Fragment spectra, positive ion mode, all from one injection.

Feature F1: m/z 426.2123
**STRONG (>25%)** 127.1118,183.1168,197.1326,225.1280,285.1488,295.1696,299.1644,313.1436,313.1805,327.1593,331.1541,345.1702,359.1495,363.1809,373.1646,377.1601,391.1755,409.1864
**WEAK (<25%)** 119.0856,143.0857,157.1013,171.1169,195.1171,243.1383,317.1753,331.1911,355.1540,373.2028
Likely formula C21H28O8 ([M+NH4]+, ion C21H32NO8+). Estimated probability 0.99. tR 6.6 min.
Annotated peaks: 409.1864 C21H29O8+ (loss of NH3) | 391.1755 C21H27O7+ (loss of H2O + NH3) | 377.1601 C20H25O7+ (loss of CH7NO) | 373.1646 C21H25O6+ (loss of 2 H2O + NH3) | 363.1809 C20H27O6+ (loss of CH5NO2) | 359.1495 C20H23O6+ (loss of CH9NO2) | 355.1540 C21H23O5+ (loss of H9NO3) | 345.1702 C20H25O5+ (loss of CH7NO3) | 331.1911 C20H27O4+ (loss of CH5NO4) | 331.1541 C19H23O5+ (loss of C2H9NO3) | 327.1593 C20H23O4+ (loss of CH9NO4) | 317.1753 C19H25O4+ | 313.1805 C20H25O3+ | 313.1436 C19H21O4+ | 299.1644 C19H23O3+ | 295.1696 C20H23O2+ | 285.1488 C18H21O3+ | 243.1383 C16H19O2+ | 225.1280 C16H17O+ | 197.1326 C15H17+ | 195.1171 C15H15+ | 183.1168 C14H15+ | 171.1169 C13H15+ | 157.1013 C12H13+ | 143.0857 C11H11+ | 127.1118 C8H15O+ | 119.0856 C9H11+

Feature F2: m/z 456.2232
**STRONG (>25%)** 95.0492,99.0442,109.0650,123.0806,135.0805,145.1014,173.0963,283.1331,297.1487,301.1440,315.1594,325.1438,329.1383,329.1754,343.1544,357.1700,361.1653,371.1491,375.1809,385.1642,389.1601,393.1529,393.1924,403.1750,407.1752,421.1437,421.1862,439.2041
Likely formula C22H30O9 ([M+NH4]+, ion C22H34NO9+). Estimated probability 0.98. tR 6.6 min.
Annotated peaks: 421.1862 C22H29O8+ (loss of H2O + NH3) | 403.1750 C22H27O7+ (loss of 2 H2O + NH3) | 393.1924 C21H29O7+ (loss of CH5NO2) | 389.1601 C21H25O7+ (loss of CH9NO2) | 385.1642 C22H25O6+ (loss of H9NO3) | 375.1809 C21H27O6+ (loss of CH7NO3) | 371.1491 C21H23O6+ (loss of CH11NO3) | 361.1653 C20H25O6+ (loss of C2H9NO3) | 357.1700 C21H25O5+ (loss of CH9NO4) | 343.1544 C20H23O5+ | 329.1754 C20H25O4+ | 329.1383 C19H21O5+ | 325.1438 C20H21O4+ | 315.1594 C19H23O4+ | 297.1487 C19H21O3+ | 173.0963 C12H13O+ | 135.0805 C9H11O+ | 123.0806 C8H11O+ | 109.0650 C7H9O+ | 99.0442 C5H7O2+ | 95.0492 C6H7O+

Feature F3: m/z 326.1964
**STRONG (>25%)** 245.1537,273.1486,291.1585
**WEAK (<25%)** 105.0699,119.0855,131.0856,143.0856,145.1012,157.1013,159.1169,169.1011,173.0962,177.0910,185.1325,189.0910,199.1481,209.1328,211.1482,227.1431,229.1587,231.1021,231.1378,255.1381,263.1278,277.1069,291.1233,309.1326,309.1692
Likely formula C17H24O5 ([M+NH4]+, ion C17H28NO5+). Estimated probability 1.00. tR 6.6 min.
Annotated peaks: 309.1692 C17H25O5+ (loss of NH3) | 291.1585 C17H23O4+ (loss of H2O + NH3) | 273.1486 C17H21O3+ (loss of 2 H2O + NH3) | 255.1381 C17H19O2+ (loss of H9NO3) | 245.1537 C16H21O2+ (loss of CH7NO3) | 231.1378 C15H19O2+ (loss of C2H9NO3) | 227.1431 C16H19O+ (loss of CH9NO4) | 209.1328 C16H17+

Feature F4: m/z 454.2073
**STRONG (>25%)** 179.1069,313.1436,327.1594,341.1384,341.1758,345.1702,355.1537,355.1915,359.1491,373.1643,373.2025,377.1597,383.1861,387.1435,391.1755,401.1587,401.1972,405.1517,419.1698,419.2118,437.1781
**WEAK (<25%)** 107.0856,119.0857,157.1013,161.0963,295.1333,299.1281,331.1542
Likely formula C22H28O9 ([M+NH4]+, ion C22H32NO9+). Estimated probability 0.98. tR 6.6 min.
Annotated peaks: 419.1698 C22H27O8+ (loss of H2O + NH3) | 401.1587 C22H25O7+ (loss of 2 H2O + NH3) | 391.1755 C21H27O7+ (loss of CH5NO2) | 387.1435 C21H23O7+ (loss of CH9NO2) | 377.1597 C20H25O7+ (loss of C2H7NO2) | 373.1643 C21H25O6+ (loss of CH7NO3) | 359.1491 C20H23O6+ (loss of C2H9NO3) | 355.1537 C21H23O5+ (loss of CH9NO4) | 345.1702 C20H25O5+ | 341.1758 C21H25O4+ | 341.1384 C20H21O5+ | 331.1542 C19H23O5+ | 327.1594 C20H23O4+ | 313.1436 C19H21O4+ | 295.1333 C19H19O3+ | 179.1069 C11H15O2+ | 161.0963 C11H13O+ | 157.1013 C12H13+ | 119.0857 C9H11+ | 107.0856 C8H11+

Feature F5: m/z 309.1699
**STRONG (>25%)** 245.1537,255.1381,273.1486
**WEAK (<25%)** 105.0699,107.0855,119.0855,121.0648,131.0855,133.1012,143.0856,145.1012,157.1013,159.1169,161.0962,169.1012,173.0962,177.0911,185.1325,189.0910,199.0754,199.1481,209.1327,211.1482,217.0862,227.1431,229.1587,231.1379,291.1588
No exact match. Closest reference: 5,8-Dihydroxy-3,5,8-trimethyl-4a,5,6,7,7a,8,9,9a-octahydroazuleno[6,5-b]furan-2(4H)-one, CC1=C2CC3C(CCC3(C)O)C(C)(O)CC2OC1=O ([M+H]+ 267.1591), shifted by +42.0106 (+C2H2O). That gives C17H24O5 ([M+H]+). The link is tentative. tR 6.6 min.
Annotated peaks: 291.1588 C17H23O4+ (loss of H2O) | 273.1486 C17H21O3+ (loss of 2 H2O) | 255.1381 C17H19O2+ (loss of 3 H2O) | 245.1537 C16H21O2+ (loss of CH2O2 + H2O) | 231.1379 C15H19O2+ (loss of C2H6O3) | 229.1587 C16H21O+ (loss of CH4O4) | 227.1431 C16H19O+ (loss of CH6O4) | 189.0910 C12H13O2+ | 185.1325 C14H17+ | 173.0962 C12H13O+ | 161.0962 C11H13O+ | 159.1169 C12H15+ | 157.1013 C12H13+ | 143.0856 C11H11+ | 133.1012 C10H13+ | 131.0855 C10H11+ | 119.0855 C9H11+ | 107.0855 C8H11+ | 105.0699 C8H9+

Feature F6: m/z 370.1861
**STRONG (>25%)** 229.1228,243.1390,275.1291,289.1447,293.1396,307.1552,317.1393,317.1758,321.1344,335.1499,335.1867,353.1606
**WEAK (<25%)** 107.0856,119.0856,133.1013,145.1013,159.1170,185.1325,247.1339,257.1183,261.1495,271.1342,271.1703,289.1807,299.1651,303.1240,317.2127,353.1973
Likely formula C18H24O7 ([M+NH4]+, ion C18H28NO7+). Estimated probability 0.98. tR 6.6 min.
Annotated peaks: 353.1606 C18H25O7+ (loss of NH3) | 335.1499 C18H23O6+ (loss of H2O + NH3) | 321.1344 C17H21O6+ (loss of CH7NO) | 317.1393 C18H21O5+ (loss of 2 H2O + NH3) | 307.1552 C17H23O5+ (loss of CH5NO2) | 303.1240 C17H19O5+ (loss of CH9NO2) | 289.1447 C17H21O4+ (loss of CH7NO3) | 261.1495 C16H21O3+ | 257.1183 C16H17O3+ | 247.1339 C15H19O3+ | 243.1390 C16H19O2+ | 229.1228 C15H17O2+ | 185.1325 C14H17+ | 159.1170 C12H15+ | 133.1013 C10H13+ | 119.0856 C9H11+ | 107.0856 C8H11+

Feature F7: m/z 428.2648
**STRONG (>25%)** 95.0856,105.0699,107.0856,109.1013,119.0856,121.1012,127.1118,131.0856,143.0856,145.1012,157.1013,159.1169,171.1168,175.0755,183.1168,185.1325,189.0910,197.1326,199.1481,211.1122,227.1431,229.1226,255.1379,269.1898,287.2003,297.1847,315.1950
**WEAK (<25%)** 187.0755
Likely formula C22H34O7 ([M+NH4]+, ion C22H38NO7+). Estimated probability 0.96. tR 6.6 min.
Annotated peaks: 315.1950 C20H27O3+ | 297.1847 C20H25O2+ | 287.2003 C19H27O2+ | 269.1898 C19H25O+ | 229.1226 C15H17O2+ | 227.1431 C16H19O+ | 211.1122 C15H15O+ | 199.1481 C15H19+ | 197.1326 C15H17+ | 189.0910 C12H13O2+ | 187.0755 C12H11O2+ | 185.1325 C14H17+ | 183.1168 C14H15+ | 175.0755 C11H11O2+ | 171.1168 C13H15+ | 159.1169 C12H15+ | 157.1013 C12H13+ | 143.0856 C11H11+ | 131.0856 C10H11+ | 127.1118 C8H15O+ | 121.1012 C9H13+ | 119.0856 C9H11+ | 109.1013 C8H13+ | 107.0856 C8H11+ | 105.0699 C8H9+ | 95.0856 C7H11+

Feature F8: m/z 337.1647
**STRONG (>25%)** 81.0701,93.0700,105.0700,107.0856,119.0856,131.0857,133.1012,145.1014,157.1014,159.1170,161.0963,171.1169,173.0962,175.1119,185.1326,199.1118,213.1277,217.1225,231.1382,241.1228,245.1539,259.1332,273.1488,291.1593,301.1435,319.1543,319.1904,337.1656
The ion is C18H25O6+. Estimated probability 1.00. tR 6.6 min.
Annotated peaks: 337.1656 C18H25O6+ precursor | 319.1543 C18H23O5+ (loss of H2O) | 301.1435 C18H21O4+ (loss of 2 H2O) | 291.1593 C17H23O4+ (loss of CH2O2) | 273.1488 C17H21O3+ (loss of CH2O2 + H2O) | 259.1332 C16H19O3+ (loss of C2H6O3) | 245.1539 C16H21O2+ (loss of C2H4O4) | 241.1228 C16H17O2+ (loss of C2H8O4) | 231.1382 C15H19O2+ | 217.1225 C14H17O2+ | 213.1277 C15H17O+ | 199.1118 C14H15O+ | 185.1326 C14H17+ | 175.1119 C12H15O+ | 173.0962 C12H13O+ | 171.1169 C13H15+ | 161.0963 C11H13O+ | 159.1170 C12H15+ | 157.1014 C12H13+ | 133.1012 C10H13+ | 131.0857 C10H11+ | 119.0856 C9H11+ | 107.0856 C8H11+ | 105.0700 C8H9+ | 93.0700 C7H9+ | 81.0701 C6H9+

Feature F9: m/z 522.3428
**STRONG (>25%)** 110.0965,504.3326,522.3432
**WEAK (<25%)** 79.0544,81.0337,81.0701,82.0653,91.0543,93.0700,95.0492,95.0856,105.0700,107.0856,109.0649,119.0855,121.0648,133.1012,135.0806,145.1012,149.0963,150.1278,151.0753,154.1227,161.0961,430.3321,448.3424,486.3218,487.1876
The ion is C29H48NO7+. Estimated probability 1.00. tR 6.6 min.
Annotated peaks: 522.3432 C29H48NO7+ precursor | 504.3326 C29H46NO6+ (loss of H2O) | 486.3218 C29H44NO5+ (loss of 2 H2O) | 448.3424 C27H46NO4+ (loss of C2H2O3) | 430.3321 C27H44NO3+ (loss of C2H4O4) | 110.0965 C7H12N+ | 109.0649 C7H9O+ | 93.0700 C7H9+ | 81.0701 C6H9+

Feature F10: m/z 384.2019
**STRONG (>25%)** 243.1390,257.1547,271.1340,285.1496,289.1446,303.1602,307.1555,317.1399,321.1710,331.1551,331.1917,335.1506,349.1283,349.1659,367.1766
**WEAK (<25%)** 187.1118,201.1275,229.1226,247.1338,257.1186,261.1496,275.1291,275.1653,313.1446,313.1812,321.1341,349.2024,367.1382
Likely formula C19H26O7 ([M+NH4]+, ion C19H30NO7+). Estimated probability 0.98. tR 6.6 min.
Annotated peaks: 367.1766 C19H27O7+ (loss of NH3) | 349.1659 C19H25O6+ (loss of H2O + NH3) | 331.1551 C19H23O5+ (loss of 2 H2O + NH3) | 321.1710 C18H25O5+ (loss of CH5NO2) | 321.1341 C17H21O6+ (loss of C2H9NO) | 313.1446 C19H21O4+ (loss of H9NO3) | 303.1602 C18H23O4+ (loss of CH7NO3) | 289.1446 C17H21O4+ (loss of C2H9NO3) | 285.1496 C18H21O3+ (loss of CH9NO4) | 275.1653 C17H23O3+ | 271.1340 C17H19O3+ | 261.1496 C16H21O3+ | 257.1547 C17H21O2+ | 247.1338 C15H19O3+ | 243.1390 C16H19O2+ | 201.1275 C14H17O+ | 187.1118 C13H15O+

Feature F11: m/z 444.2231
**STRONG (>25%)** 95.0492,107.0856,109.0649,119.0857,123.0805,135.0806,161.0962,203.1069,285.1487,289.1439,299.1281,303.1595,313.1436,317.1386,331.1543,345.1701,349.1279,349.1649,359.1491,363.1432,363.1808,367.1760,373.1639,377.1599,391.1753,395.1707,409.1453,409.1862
Likely formula C21H30O9 ([M+NH4]+, ion C21H34NO9+). Estimated probability 0.90. tR 6.6 min.
Annotated peaks: 409.1862 C21H29O8+ (loss of H2O + NH3) | 395.1707 C20H27O8+ (loss of CH7NO) | 391.1753 C21H27O7+ (loss of 2 H2O + NH3) | 377.1599 C20H25O7+ (loss of CH9NO2) | 373.1639 C21H25O6+ (loss of H9NO3) | 367.1760 C19H27O7+ (loss of C2H7NO2) | 363.1808 C20H27O6+ (loss of CH7NO3) | 363.1432 C19H23O7+ (loss of C2H11NO2) | 359.1491 C20H23O6+ (loss of CH11NO3) | 349.1649 C19H25O6+ (loss of C2H9NO3) | 349.1279 C18H21O7+ (loss of C3H13NO2) | 345.1701 C20H25O5+ (loss of CH9NO4) | 331.1543 C19H23O5+ | 317.1386 C18H21O5+ | 313.1436 C19H21O4+ | 303.1595 C18H23O4+ | 299.1281 C18H19O4+ | 285.1487 C18H21O3+ | 203.1069 C13H15O2+ | 161.0962 C11H13O+ | 135.0806 C9H11O+ | 123.0805 C8H11O+ | 119.0857 C9H11+ | 109.0649 C7H9O+ | 107.0856 C8H11+ | 95.0492 C6H7O+

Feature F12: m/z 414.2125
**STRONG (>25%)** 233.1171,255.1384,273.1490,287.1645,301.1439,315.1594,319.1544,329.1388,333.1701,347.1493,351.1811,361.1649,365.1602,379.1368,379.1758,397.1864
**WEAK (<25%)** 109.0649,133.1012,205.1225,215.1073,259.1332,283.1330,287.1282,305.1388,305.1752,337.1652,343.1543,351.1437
Likely formula C20H28O8 ([M+NH4]+, ion C20H32NO8+). Estimated probability 0.94. tR 6.6 min.
Annotated peaks: 397.1864 C20H29O8+ (loss of NH3) | 379.1758 C20H27O7+ (loss of H2O + NH3) | 365.1602 C19H25O7+ (loss of CH7NO) | 361.1649 C20H25O6+ (loss of 2 H2O + NH3) | 351.1811 C19H27O6+ (loss of CH5NO2) | 351.1437 C18H23O7+ (loss of C2H9NO) | 347.1493 C19H23O6+ (loss of CH9NO2) | 343.1543 C20H23O5+ (loss of H9NO3) | 337.1652 C18H25O6+ (loss of C2H7NO2) | 333.1701 C19H25O5+ (loss of CH7NO3) | 329.1388 C19H21O5+ (loss of CH11NO3) | 319.1544 C18H23O5+ (loss of C2H9NO3) | 315.1594 C19H23O4+ (loss of CH9NO4) | 305.1752 C18H25O4+ | 305.1388 C17H21O5+ | 301.1439 C18H21O4+ | 287.1645 C18H23O3+ | 287.1282 C17H19O4+ | 283.1330 C18H19O3+ | 273.1490 C17H21O3+ | 255.1384 C17H19O2+ | 233.1171 C14H17O3+ | 215.1073 C14H15O2+ | 205.1225 C13H17O2+ | 133.1012 C10H13+ | 109.0649 C7H9O+

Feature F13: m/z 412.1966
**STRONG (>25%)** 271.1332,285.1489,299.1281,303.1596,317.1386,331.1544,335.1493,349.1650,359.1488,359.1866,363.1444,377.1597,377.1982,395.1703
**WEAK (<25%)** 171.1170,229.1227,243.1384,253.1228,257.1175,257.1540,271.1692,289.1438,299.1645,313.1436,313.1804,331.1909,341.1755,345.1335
Likely formula C20H26O8 ([M+NH4]+, ion C20H30NO8+). Estimated probability 0.95. tR 6.6 min.
Annotated peaks: 395.1703 C20H27O8+ (loss of NH3) | 377.1597 C20H25O7+ (loss of H2O + NH3) | 363.1444 C19H23O7+ (loss of CH7NO) | 359.1488 C20H23O6+ (loss of 2 H2O + NH3) | 349.1650 C19H25O6+ (loss of CH5NO2) | 345.1335 C19H21O6+ (loss of CH9NO2) | 335.1493 C18H23O6+ (loss of C2H7NO2) | 331.1544 C19H23O5+ (loss of CH7NO3) | 317.1386 C18H21O5+ (loss of C2H9NO3) | 313.1436 C19H21O4+ (loss of CH9NO4) | 303.1596 C18H23O4+ | 299.1645 C19H23O3+ | 299.1281 C18H19O4+ | 289.1438 C17H21O4+ | 285.1489 C18H21O3+ | 271.1692 C18H23O2+ | 271.1332 C17H19O3+ | 257.1540 C17H21O2+ | 253.1228 C17H17O2+ | 243.1384 C16H19O2+ | 229.1227 C15H17O2+ | 171.1170 C13H15+

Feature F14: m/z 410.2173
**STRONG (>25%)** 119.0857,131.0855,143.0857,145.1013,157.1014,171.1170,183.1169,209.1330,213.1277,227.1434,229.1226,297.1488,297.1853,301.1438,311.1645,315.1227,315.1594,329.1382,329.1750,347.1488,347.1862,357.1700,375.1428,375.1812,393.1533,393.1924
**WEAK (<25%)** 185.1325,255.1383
Likely formula C21H28O7 ([M+NH4]+, ion C21H32NO7+). Estimated probability 0.92. tR 6.7 min.
Annotated peaks: 393.1924 C21H29O7+ (loss of NH3) | 375.1812 C21H27O6+ (loss of H2O + NH3) | 357.1700 C21H25O5+ (loss of 2 H2O + NH3) | 347.1862 C20H27O5+ (loss of CH5NO2) | 347.1488 C19H23O6+ (loss of C2H9NO) | 329.1750 C20H25O4+ (loss of CH7NO3) | 329.1382 C19H21O5+ (loss of C2H11NO2) | 315.1594 C19H23O4+ (loss of C2H9NO3) | 315.1227 C18H19O5+ (loss of C3H13NO2) | 311.1645 C20H23O3+ (loss of CH9NO4) | 301.1438 C18H21O4+ | 297.1853 C20H25O2+ | 297.1488 C19H21O3+ | 229.1226 C15H17O2+ | 227.1434 C16H19O+ | 213.1277 C15H17O+ | 209.1330 C16H17+ | 185.1325 C14H17+ | 183.1169 C14H15+ | 171.1170 C13H15+ | 157.1014 C12H13+ | 143.0857 C11H11+ | 131.0855 C10H11+ | 119.0857 C9H11+

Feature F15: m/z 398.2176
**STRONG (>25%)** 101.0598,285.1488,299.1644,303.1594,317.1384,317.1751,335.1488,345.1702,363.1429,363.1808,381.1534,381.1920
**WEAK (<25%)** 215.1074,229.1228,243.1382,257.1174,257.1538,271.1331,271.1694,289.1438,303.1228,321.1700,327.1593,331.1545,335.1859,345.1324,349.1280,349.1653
Likely formula C20H28O7 ([M+NH4]+, ion C20H32NO7+). Estimated probability 0.99. tR 6.7 min.
Annotated peaks: 381.1920 C20H29O7+ (loss of NH3) | 363.1808 C20H27O6+ (loss of H2O + NH3) | 349.1653 C19H25O6+ (loss of CH7NO) | 345.1702 C20H25O5+ (loss of 2 H2O + NH3) | 335.1859 C19H27O5+ (loss of CH5NO2) | 335.1488 C18H23O6+ (loss of C2H9NO) | 331.1545 C19H23O5+ (loss of CH9NO2) | 327.1593 C20H23O4+ (loss of H9NO3) | 321.1700 C18H25O5+ (loss of C2H7NO2) | 317.1751 C19H25O4+ (loss of CH7NO3) | 317.1384 C18H21O5+ (loss of C2H11NO2) | 303.1594 C18H23O4+ (loss of C2H9NO3) | 303.1228 C17H19O5+ (loss of C3H13NO2) | 299.1644 C19H23O3+ (loss of CH9NO4) | 289.1438 C17H21O4+ | 285.1488 C18H21O3+ | 271.1694 C18H23O2+ | 271.1331 C17H19O3+ | 257.1538 C17H21O2+ | 215.1074 C14H15O2+ | 101.0598 C5H9O2+

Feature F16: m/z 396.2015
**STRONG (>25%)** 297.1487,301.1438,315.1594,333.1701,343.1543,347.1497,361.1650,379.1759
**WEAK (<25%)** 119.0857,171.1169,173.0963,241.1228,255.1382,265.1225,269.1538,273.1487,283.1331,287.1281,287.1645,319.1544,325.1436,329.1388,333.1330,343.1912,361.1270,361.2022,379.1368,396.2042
Likely formula C20H26O7 ([M+NH4]+, ion C20H30NO7+). Estimated probability 0.98. tR 6.7 min.
Annotated peaks: 396.2042 C20H30NO7+ precursor | 379.1759 C20H27O7+ (loss of NH3) | 361.1650 C20H25O6+ (loss of H2O + NH3) | 347.1497 C19H23O6+ (loss of CH7NO) | 343.1543 C20H23O5+ (loss of 2 H2O + NH3) | 333.1701 C19H25O5+ (loss of CH5NO2) | 333.1330 C18H21O6+ (loss of C2H9NO) | 329.1388 C19H21O5+ (loss of CH9NO2) | 325.1436 C20H21O4+ (loss of H9NO3) | 319.1544 C18H23O5+ (loss of C2H7NO2) | 315.1594 C19H23O4+ (loss of CH7NO3) | 301.1438 C18H21O4+ (loss of C2H9NO3) | 297.1487 C19H21O3+ (loss of CH9NO4) | 287.1645 C18H23O3+ | 287.1281 C17H19O4+ | 283.1331 C18H19O3+ | 273.1487 C17H21O3+ | 269.1538 C18H21O2+ | 265.1225 C18H17O2+ | 255.1382 C17H19O2+ | 173.0963 C12H13O+ | 171.1169 C13H15+ | 119.0857 C9H11+

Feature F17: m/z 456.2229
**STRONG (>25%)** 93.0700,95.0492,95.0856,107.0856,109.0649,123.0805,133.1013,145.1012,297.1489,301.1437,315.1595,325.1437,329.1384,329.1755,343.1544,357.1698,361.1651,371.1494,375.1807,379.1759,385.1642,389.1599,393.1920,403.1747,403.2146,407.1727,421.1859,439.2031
Likely formula C22H30O9 ([M+NH4]+, ion C22H34NO9+). Estimated probability 0.98. tR 6.7 min.
Annotated peaks: 421.1859 C22H29O8+ (loss of H2O + NH3) | 403.1747 C22H27O7+ (loss of 2 H2O + NH3) | 393.1920 C21H29O7+ (loss of CH5NO2) | 389.1599 C21H25O7+ (loss of CH9NO2) | 385.1642 C22H25O6+ (loss of H9NO3) | 379.1759 C20H27O7+ (loss of C2H7NO2) | 375.1807 C21H27O6+ (loss of CH7NO3) | 371.1494 C21H23O6+ (loss of CH11NO3) | 361.1651 C20H25O6+ (loss of C2H9NO3) | 357.1698 C21H25O5+ (loss of CH9NO4) | 343.1544 C20H23O5+ | 329.1755 C20H25O4+ | 329.1384 C19H21O5+ | 325.1437 C20H21O4+ | 315.1595 C19H23O4+ | 297.1489 C19H21O3+ | 133.1013 C10H13+ | 123.0805 C8H11O+ | 109.0649 C7H9O+ | 107.0856 C8H11+ | 95.0856 C7H11+ | 95.0492 C6H7O+ | 93.0700 C7H9+

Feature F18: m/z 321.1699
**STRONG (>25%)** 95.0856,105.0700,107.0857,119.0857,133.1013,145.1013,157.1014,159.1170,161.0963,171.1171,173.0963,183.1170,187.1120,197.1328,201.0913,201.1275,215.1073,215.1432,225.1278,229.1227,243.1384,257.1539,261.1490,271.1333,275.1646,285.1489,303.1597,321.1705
The ion is C18H25O5+. Estimated probability 1.00. tR 6.7 min.
Annotated peaks: 321.1705 C18H25O5+ precursor | 303.1597 C18H23O4+ (loss of H2O) | 285.1489 C18H21O3+ (loss of 2 H2O) | 275.1646 C17H23O3+ (loss of CH2O2) | 271.1333 C17H19O3+ (loss of CH6O2) | 261.1490 C16H21O3+ (loss of C2H4O2) | 257.1539 C17H21O2+ (loss of CH2O2 + H2O) | 243.1384 C16H19O2+ (loss of C2H6O3) | 229.1227 C15H17O2+ (loss of C3H8O3) | 225.1278 C16H17O+ (loss of C2H8O4) | 215.1432 C15H19O+ | 215.1073 C14H15O2+ | 201.1275 C14H17O+ | 201.0913 C13H13O2+ | 197.1328 C15H17+ | 187.1120 C13H15O+ | 183.1170 C14H15+ | 173.0963 C12H13O+ | 171.1171 C13H15+ | 161.0963 C11H13O+ | 159.1170 C12H15+ | 157.1014 C12H13+ | 133.1013 C10H13+ | 119.0857 C9H11+ | 107.0857 C8H11+ | 105.0700 C8H9+ | 95.0856 C7H11+

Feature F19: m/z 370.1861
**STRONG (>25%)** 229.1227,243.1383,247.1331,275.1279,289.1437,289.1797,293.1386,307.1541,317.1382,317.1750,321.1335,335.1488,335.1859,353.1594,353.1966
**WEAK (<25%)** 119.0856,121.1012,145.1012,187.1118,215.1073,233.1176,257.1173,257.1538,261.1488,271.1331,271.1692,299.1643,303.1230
Likely formula C18H24O7 ([M+NH4]+, ion C18H28NO7+). Estimated probability 0.99. tR 6.7 min.
Annotated peaks: 353.1594 C18H25O7+ (loss of NH3) | 335.1488 C18H23O6+ (loss of H2O + NH3) | 321.1335 C17H21O6+ (loss of CH7NO) | 317.1382 C18H21O5+ (loss of 2 H2O + NH3) | 307.1541 C17H23O5+ (loss of CH5NO2) | 303.1230 C17H19O5+ (loss of CH9NO2) | 293.1386 C16H21O5+ (loss of C2H7NO2) | 289.1437 C17H21O4+ (loss of CH7NO3) | 275.1279 C16H19O4+ (loss of C2H9NO3) | 271.1331 C17H19O3+ (loss of CH9NO4) | 261.1488 C16H21O3+ | 257.1538 C17H21O2+ | 257.1173 C16H17O3+ | 247.1331 C15H19O3+ | 243.1383 C16H19O2+ | 233.1176 C14H17O3+ | 229.1227 C15H17O2+ | 187.1118 C13H15O+ | 121.1012 C9H13+ | 119.0856 C9H11+

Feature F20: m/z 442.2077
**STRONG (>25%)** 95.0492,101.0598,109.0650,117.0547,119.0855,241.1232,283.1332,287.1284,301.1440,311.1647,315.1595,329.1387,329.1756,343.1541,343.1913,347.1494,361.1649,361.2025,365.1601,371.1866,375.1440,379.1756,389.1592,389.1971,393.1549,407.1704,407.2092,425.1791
Likely formula C21H28O9 ([M+NH4]+, ion C21H32NO9+). Estimated probability 0.95. tR 6.7 min.
Annotated peaks: 407.1704 C21H27O8+ (loss of H2O + NH3) | 393.1549 C20H25O8+ (loss of CH7NO) | 389.1592 C21H25O7+ (loss of 2 H2O + NH3) | 379.1756 C20H27O7+ (loss of CH5NO2) | 375.1440 C20H23O7+ (loss of CH9NO2) | 365.1601 C19H25O7+ (loss of C2H7NO2) | 361.1649 C20H25O6+ (loss of CH7NO3) | 347.1494 C19H23O6+ (loss of C2H9NO3) | 343.1541 C20H23O5+ (loss of CH9NO4) | 329.1756 C20H25O4+ | 329.1387 C19H21O5+ | 315.1595 C19H23O4+ | 311.1647 C20H23O3+ | 301.1440 C18H21O4+ | 283.1332 C18H19O3+ | 241.1232 C16H17O2+ | 119.0855 C9H11+ | 117.0547 C5H9O3+ | 109.0650 C7H9O+ | 101.0598 C5H9O2+ | 95.0492 C6H7O+

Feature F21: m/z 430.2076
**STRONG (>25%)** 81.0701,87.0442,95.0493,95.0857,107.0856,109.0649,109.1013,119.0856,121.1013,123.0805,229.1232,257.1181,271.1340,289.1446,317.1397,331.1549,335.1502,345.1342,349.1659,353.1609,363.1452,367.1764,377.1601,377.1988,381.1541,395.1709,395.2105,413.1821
Likely formula C20H28O9 ([M+NH4]+, ion C20H32NO9+). Estimated probability 0.95. tR 6.7 min.
Annotated peaks: 413.1821 C20H29O9+ (loss of NH3) | 395.1709 C20H27O8+ (loss of H2O + NH3) | 381.1541 C19H25O8+ (loss of CH7NO) | 377.1601 C20H25O7+ (loss of 2 H2O + NH3) | 367.1764 C19H27O7+ (loss of CH5NO2) | 363.1452 C19H23O7+ (loss of CH9NO2) | 353.1609 C18H25O7+ (loss of C2H7NO2) | 349.1659 C19H25O6+ (loss of CH7NO3) | 345.1342 C19H21O6+ (loss of CH11NO3) | 335.1502 C18H23O6+ (loss of C2H9NO3) | 331.1549 C19H23O5+ (loss of CH9NO4) | 317.1397 C18H21O5+ | 289.1446 C17H21O4+ | 271.1340 C17H19O3+ | 229.1232 C15H17O2+ | 123.0805 C8H11O+ | 121.1013 C9H13+ | 119.0856 C9H11+ | 109.1013 C8H13+ | 109.0649 C7H9O+ | 107.0856 C8H11+ | 95.0857 C7H11+ | 95.0493 C6H7O+ | 87.0442 C4H7O2+ | 81.0701 C6H9+

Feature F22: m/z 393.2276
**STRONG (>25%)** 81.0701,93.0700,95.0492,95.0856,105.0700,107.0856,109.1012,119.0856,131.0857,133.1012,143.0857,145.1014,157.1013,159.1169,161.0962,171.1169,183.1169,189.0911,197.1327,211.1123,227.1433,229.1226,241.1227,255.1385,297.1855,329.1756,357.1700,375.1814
Likely formula C22H32O6 ([M+H]+, ion C22H33O6+). Estimated probability 0.93. tR 6.7 min.
Annotated peaks: 329.1756 C20H25O4+ (loss of C2H8O2) | 297.1855 C20H25O2+ (loss of C2H8O4) | 229.1226 C15H17O2+ | 227.1433 C16H19O+ | 211.1123 C15H15O+ | 197.1327 C15H17+ | 189.0911 C12H13O2+ | 183.1169 C14H15+ | 171.1169 C13H15+ | 161.0962 C11H13O+ | 159.1169 C12H15+ | 157.1013 C12H13+ | 143.0857 C11H11+ | 133.1012 C10H13+ | 131.0857 C10H11+ | 119.0856 C9H11+ | 109.1012 C8H13+ | 107.0856 C8H11+ | 105.0700 C8H9+ | 95.0856 C7H11+ | 95.0492 C6H7O+ | 93.0700 C7H9+ | 81.0701 C6H9+

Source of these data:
Source given for the study: environmental samples
Instrument: Q Exactive
Study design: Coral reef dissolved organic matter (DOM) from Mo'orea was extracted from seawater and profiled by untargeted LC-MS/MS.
Setting: coral reef, Mo'orea
Method: Q Exactive LC-MS/MS, PPL extract
Material: seawater DOM (PPL extract)
Dataset: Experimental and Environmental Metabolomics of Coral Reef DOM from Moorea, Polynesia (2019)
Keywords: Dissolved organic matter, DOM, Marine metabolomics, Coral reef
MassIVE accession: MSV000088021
